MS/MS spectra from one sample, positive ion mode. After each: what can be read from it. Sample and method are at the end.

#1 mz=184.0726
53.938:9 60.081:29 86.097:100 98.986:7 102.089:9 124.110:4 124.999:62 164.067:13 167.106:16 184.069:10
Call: [M]+ of C5H15NO4P: Phosphocholine, C[N+](C)(C)CCOP(=O)([O-])O. Confidence 0.94. Retention 41.4 min.
Candidates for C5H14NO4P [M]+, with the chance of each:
Phosphocholine, C[N+](C)(C)CCOP(=O)([O-])O (94%)
none of these (6%)
Peak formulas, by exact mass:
m/z 60.081 C3H10N+ protonated trimethylamine
m/z 86.097 C5H12N+
m/z 124.999 C2H6O4P+

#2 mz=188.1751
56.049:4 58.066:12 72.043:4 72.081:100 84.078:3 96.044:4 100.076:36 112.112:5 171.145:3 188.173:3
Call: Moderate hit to N1-Acetylspermidine, C(CN)CCNCCCNC(C)=O; C9H21N3O as [M+H]+. The formula is firmer than the structure. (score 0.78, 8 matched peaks). Retention 42.6 min.
Peak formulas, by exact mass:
m/z 58.066 C3H8N+
m/z 72.043 C3H6NO+
m/z 72.081 C4H10N+
m/z 100.076 C5H10NO+
m/z 112.112 C7H14N+

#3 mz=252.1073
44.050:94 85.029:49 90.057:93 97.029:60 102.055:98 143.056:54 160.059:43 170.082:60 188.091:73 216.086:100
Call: Ion C9H18NO7+, likely [M+H]+ of C9H17NO7; structure open. Confidence 0.96. Retention 42.7 min.
Candidates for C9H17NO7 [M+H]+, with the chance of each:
N-(1-Deoxy-1-fructosyl)alanine, CC(NCC1(O)OC(CO)C(O)C1O)C(=O)O (7%)
N-(1-deoxy-fructopyranos-1-yl)-alanine betaine, CC(NCC1(O)OCC(O)C(O)C1O)C(=O)O (4%)
none of these (89%)
Peak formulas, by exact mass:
m/z 44.050 C2H6N+
m/z 85.029 C4H5O2+
m/z 97.029 C5H5O2+
m/z 102.055 C4H8NO2+
m/z 170.082 C8H12NO3+
m/z 188.091 C8H14NO4+
m/z 216.086 C9H14NO5+

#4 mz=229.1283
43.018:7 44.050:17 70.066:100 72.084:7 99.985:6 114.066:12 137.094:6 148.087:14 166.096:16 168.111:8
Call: Ion C9H17N4O3+, likely [M+H]+ of C9H16N4O3; structure open. Confidence 0.94. Retention 43.9 min.
Candidates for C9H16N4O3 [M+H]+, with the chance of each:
CC1NC(=NCCCC(N)C(=O)O)N=C1O (22%)
CN1CC(=O)NC1=NCCCC(N)C(=O)O (in silico) (5%)
CC1N=C(NC(CCCN)C(=O)O)NC1=O (4%)
none of these (69%)
Peak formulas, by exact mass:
m/z 43.018 C2H3O+
m/z 44.050 C2H6N+
m/z 70.066 C4H8N+
m/z 114.066 C4H8N3O+
m/z 148.087 C8H10N3+

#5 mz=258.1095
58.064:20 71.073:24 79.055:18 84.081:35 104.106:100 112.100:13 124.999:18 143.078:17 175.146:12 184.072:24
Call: Composition C8H21NO6P+; not identified further. Class: Glycerophospholipids. Confidence 0.94. Retention 44.1 min.
Peak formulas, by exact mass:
m/z 58.064 C3H8N+
m/z 79.055 C6H7+
m/z 84.081 C5H10N+
m/z 104.106 C5H14NO+
m/z 124.999 C2H6O4P+
m/z 184.072 C5H15NO4P+

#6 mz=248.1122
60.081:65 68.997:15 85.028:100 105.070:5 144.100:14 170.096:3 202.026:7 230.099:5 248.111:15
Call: CAR 3:1;O2, C10H17NO6, [M+H]+; acylcarnitine by its class-specific fragments. Retention 44.6 min.
Peak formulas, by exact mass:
m/z 60.081 C3H10N+
m/z 68.997 C3HO2+
m/z 85.028 C4H5O2+
m/z 105.070 C8H9+
m/z 248.111 C10H18NO6+ (precursor)

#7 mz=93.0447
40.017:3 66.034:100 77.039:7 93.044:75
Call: Composition C5H5N2+; not identified further. Confidence 0.97. Retention 44.9 min.
Peak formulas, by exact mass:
m/z 66.034 C4H4N+
m/z 93.044 C5H5N2+ (precursor)

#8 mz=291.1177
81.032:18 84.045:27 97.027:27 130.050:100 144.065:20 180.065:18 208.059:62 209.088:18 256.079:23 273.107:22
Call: Composition C11H19N2O7+; not identified further. Confidence 0.99. Retention 45.7 min.
Candidates, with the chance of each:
Chrysopine, NC(=O)CCC1NCC2(OCC(O)C(O)C2O)OC1=O as [M+H]+ (12%)
NC(=O)CCC(NCC(=O)C(O)C(O)C(O)CO)C(=O)O as [M+H-H2O]+ (12%)
none of these (76%)
Peak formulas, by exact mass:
m/z 81.032 C5H5O+
m/z 84.045 C4H6NO+
m/z 130.050 C5H8NO3+
m/z 144.065 C6H10NO3+
m/z 180.065 C9H10NO3+
m/z 208.059 C10H10NO4+
m/z 273.107 C11H17N2O6+

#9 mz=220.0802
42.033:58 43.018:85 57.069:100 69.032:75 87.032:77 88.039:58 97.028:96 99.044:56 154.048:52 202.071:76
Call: Composition C8H14NO6+; not identified further. Confidence 0.97. Retention 46.9 min.
Candidates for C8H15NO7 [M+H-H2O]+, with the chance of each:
O=CC(NCC(=O)O)C(O)C(O)C(O)CO (21%)
none of these (79%)
Peak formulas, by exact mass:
m/z 42.033 C2H4N+
m/z 43.018 C2H3O+
m/z 57.069 C4H9+
m/z 69.032 C4H5O+
m/z 88.039 C3H6NO2+
m/z 97.028 C5H5O2+
m/z 99.044 C5H7O2+
m/z 202.071 C8H12NO5+

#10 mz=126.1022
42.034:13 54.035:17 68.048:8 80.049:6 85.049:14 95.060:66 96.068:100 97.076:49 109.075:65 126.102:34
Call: Ion C6H12N3+, likely [M+H]+ of C6H11N3; structure open. Confidence 0.98. Retention 47.9 min.
Candidates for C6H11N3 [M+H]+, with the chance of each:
3-methylhistamine, Cn1cncc1CCN (28%)
1-Methylhistamine, Cn1cnc(CCN)c1 (5%)
none of these (67%)
Peak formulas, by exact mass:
m/z 42.034 C2H4N+
m/z 54.035 C3H4N+
m/z 68.048 C4H6N+
m/z 80.049 C5H6N+
m/z 95.060 C5H7N2+
m/z 97.076 C5H9N2+
m/z 109.075 C6H9N2+
m/z 126.102 C6H12N3+ (precursor)

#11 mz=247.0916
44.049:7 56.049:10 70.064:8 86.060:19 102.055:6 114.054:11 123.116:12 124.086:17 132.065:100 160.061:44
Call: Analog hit: EDTA | O=C(O)CN(CCN(CC(=O)O)CC(=O)O)CC(=O)O | [M+H]+ | delta -46.0055 | -CH2O2. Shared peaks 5, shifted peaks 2. Ion C9H15N2O6+, neutral C9H14N2O6. The link is tentative. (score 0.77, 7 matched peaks). Retention 48.1 min.
Peak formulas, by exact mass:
m/z 56.049 C3H6N+
m/z 86.060 C4H8NO+
m/z 102.055 C4H8NO2+
m/z 114.054 C5H8NO2+
m/z 132.065 C5H10NO3+
m/z 160.061 C6H10NO4+

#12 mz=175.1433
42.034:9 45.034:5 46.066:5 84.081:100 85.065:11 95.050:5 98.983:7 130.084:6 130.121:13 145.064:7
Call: Ion C8H19N2O2+, likely [M+H]+ of C8H18N2O2; structure open. Confidence 0.94. Retention 48.4 min.
Candidates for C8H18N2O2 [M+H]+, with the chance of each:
N6,N6-Dimethyllysine, CN(C)CCCCC(N)C(=O)O (37%)
none of these (63%)
Peak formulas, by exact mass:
m/z 42.034 C2H4N+
m/z 45.034 C2H5O+
m/z 46.066 C2H8N+
m/z 84.081 C5H10N+
m/z 85.065 C5H9O+
m/z 130.121 C7H16NO+

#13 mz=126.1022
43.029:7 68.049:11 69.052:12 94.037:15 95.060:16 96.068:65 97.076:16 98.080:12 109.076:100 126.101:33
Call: Ion C6H12N3+, likely [M+H]+ of C6H11N3; structure open. Class: Azoles. Confidence 0.97. Retention 48.5 min.
Candidates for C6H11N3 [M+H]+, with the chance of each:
3-methylhistamine, Cn1cncc1CCN (42%)
1-Methylhistamine, Cn1cnc(CCN)c1 (5%)
none of these (53%)
Peak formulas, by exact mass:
m/z 68.049 C4H6N+
m/z 95.060 C5H7N2+
m/z 97.076 C5H9N2+
m/z 109.076 C6H9N2+
m/z 126.101 C6H12N3+ (precursor)

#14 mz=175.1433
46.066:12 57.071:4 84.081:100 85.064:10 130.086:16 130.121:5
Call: Ion C8H19N2O2+, likely [M+H]+ of C8H18N2O2; structure open. Confidence 0.97. Retention 49.0 min.
Candidates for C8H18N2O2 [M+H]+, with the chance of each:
N6,N6-Dimethyllysine, CN(C)CCCCC(N)C(=O)O (38%)
none of these (62%)
Peak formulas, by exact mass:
m/z 46.066 C2H8N+
m/z 84.081 C5H10N+
m/z 85.064 C5H9O+
m/z 130.086 C6H12NO2+
m/z 130.121 C7H16NO+

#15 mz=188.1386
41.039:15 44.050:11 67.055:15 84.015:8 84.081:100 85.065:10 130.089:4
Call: Ion C8H18N3O2+, likely [M+H]+ of C8H17N3O2; structure open. Confidence 0.93. Retention 49.3 min.
Candidates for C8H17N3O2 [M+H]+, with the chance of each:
NIL, CC(=N)NCCCCC(N)C(=O)O (30%)
N-acetyl-2,6-diaminohexanamide, CC(=O)NC(=O)C(N)CCCCN (4%)
none of these (66%)
Peak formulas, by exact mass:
m/z 41.039 C3H5+
m/z 44.050 C2H6N+
m/z 67.055 C5H7+
m/z 84.081 C5H10N+
m/z 85.065 C5H9O+

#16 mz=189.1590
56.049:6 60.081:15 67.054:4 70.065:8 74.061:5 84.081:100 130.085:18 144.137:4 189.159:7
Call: Composition C9H21N2O2+; not identified further. Confidence 1.00. Retention 49.8 min.
Peak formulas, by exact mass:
m/z 56.049 C3H6N+
m/z 60.081 C3H10N+
m/z 70.065 C4H8N+
m/z 74.061 C3H8NO+
m/z 84.081 C5H10N+
m/z 144.137 C8H18NO+
m/z 189.159 C9H21N2O2+ (precursor)

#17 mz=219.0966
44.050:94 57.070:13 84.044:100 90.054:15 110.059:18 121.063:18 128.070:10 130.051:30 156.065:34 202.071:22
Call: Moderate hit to Gamma-Glutamylalanine, CC(NC(=O)CCC(N)C(=O)O)C(=O)O; C8H14N2O5 as [M+H]+. The formula is firmer than the structure. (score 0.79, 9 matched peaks). Retention 49.9 min.
Peak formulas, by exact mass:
m/z 44.050 C2H6N+
m/z 84.044 C4H6NO+
m/z 90.054 C3H8NO2+
m/z 110.059 C6H8NO+
m/z 128.070 C6H10NO2+
m/z 156.065 C7H10NO3+
m/z 202.071 C8H12NO5+

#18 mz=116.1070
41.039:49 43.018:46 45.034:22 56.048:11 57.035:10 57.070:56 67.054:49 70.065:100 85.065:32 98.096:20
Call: Composition C6H14NO+; not identified further. Confidence 1.00. Retention 50.8 min.
Peak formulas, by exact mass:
m/z 41.039 C3H5+
m/z 43.018 C2H3O+
m/z 45.034 C2H5O+
m/z 56.048 C3H6N+
m/z 57.070 C4H9+
m/z 67.054 C5H7+
m/z 70.065 C4H8N+
m/z 85.065 C5H9O+
m/z 98.096 C6H12N+

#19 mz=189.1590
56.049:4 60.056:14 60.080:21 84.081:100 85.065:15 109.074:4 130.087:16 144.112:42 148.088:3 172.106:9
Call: Composition C9H21N2O2+; not identified further. Confidence 1.00. Retention 50.9 min.
Peak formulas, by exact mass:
m/z 56.049 C3H6N+
m/z 60.080 C3H10N+
m/z 84.081 C5H10N+
m/z 85.065 C5H9O+
m/z 130.087 C6H12NO2+

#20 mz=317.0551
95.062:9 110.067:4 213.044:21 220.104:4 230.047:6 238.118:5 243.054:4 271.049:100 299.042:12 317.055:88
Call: Not annotated. Retention 51.0 min.

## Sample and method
Species: Homo sapiens
MS platform: 6545 Q-TOF LC/MS
Title: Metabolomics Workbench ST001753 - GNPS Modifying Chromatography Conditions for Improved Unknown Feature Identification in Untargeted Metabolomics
